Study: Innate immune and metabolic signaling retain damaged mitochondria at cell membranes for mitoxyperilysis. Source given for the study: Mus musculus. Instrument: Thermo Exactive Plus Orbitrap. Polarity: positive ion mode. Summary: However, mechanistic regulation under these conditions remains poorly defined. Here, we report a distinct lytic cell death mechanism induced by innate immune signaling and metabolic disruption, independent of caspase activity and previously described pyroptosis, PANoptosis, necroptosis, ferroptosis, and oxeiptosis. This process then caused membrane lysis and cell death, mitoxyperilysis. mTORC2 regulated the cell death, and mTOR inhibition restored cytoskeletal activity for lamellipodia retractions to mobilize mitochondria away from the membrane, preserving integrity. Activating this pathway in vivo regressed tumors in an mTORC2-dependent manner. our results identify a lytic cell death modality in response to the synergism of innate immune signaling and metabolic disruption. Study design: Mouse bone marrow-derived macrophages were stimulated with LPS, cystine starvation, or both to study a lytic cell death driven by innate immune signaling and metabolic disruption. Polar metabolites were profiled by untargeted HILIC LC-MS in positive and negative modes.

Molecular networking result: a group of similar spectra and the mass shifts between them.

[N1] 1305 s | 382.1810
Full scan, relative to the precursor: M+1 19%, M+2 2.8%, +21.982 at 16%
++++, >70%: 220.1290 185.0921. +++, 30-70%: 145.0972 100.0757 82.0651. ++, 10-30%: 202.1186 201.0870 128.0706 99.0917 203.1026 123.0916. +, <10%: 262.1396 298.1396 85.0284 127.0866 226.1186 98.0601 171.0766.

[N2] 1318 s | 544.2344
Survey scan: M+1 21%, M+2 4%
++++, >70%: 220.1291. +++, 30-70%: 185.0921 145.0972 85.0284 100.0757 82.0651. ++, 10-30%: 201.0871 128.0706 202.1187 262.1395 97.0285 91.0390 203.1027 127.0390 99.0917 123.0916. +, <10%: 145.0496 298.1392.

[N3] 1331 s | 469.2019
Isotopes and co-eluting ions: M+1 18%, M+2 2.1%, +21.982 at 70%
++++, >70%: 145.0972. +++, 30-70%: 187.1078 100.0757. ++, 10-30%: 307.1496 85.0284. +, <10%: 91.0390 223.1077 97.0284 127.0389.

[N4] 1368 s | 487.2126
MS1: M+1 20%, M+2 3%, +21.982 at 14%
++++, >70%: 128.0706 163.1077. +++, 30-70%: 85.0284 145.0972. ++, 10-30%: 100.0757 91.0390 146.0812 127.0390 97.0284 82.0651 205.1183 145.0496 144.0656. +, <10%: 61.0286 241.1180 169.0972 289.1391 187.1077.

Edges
N4 to N2: +57.0218, +C2H3NO
N3 to N4: +18.0107, +H2O
N1 to N2: +162.0534, +C6H10O5

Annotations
N4: Fragment formulas: 163.1077 C6H15N2O3+, 128.0706 C6H10NO2+. [M+H]+ of C18H34N2O13. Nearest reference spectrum Glucosylgalactosyl hydroxylysine, NCC(CCC(N)C(=O)O)OC1OC(CO)C(O)C(O)C1OC1OC(CO)C(O)C(O)C1O; the fit is partial, so an isomer is as likely.
N2: Fragment formulas: 220.1291 C8H18N3O4+, 185.0921 C8H13N2O3+, 145.0972 C6H13N2O2+, 85.0284 C4H5O2+. Ion C20H38N3O14+, likely [M+H]+ of C20H37N3O14; structure open. Confidence 0.77.
N3: Main product ions: 307.1496 C12H23N2O7+, 187.1078 C8H15N2O3+, 145.0972 C6H13N2O2+, 100.0757 C5H10NO+, 91.0390 C3H7O3+, 85.0284 C4H5O2+. Ion C18H33N2O12+, likely [M+H]+ of C18H32N2O12; structure open. Confidence 0.72.
N1: Ion C14H28N3O9+, likely [M+H]+ of C14H27N3O9; structure open.
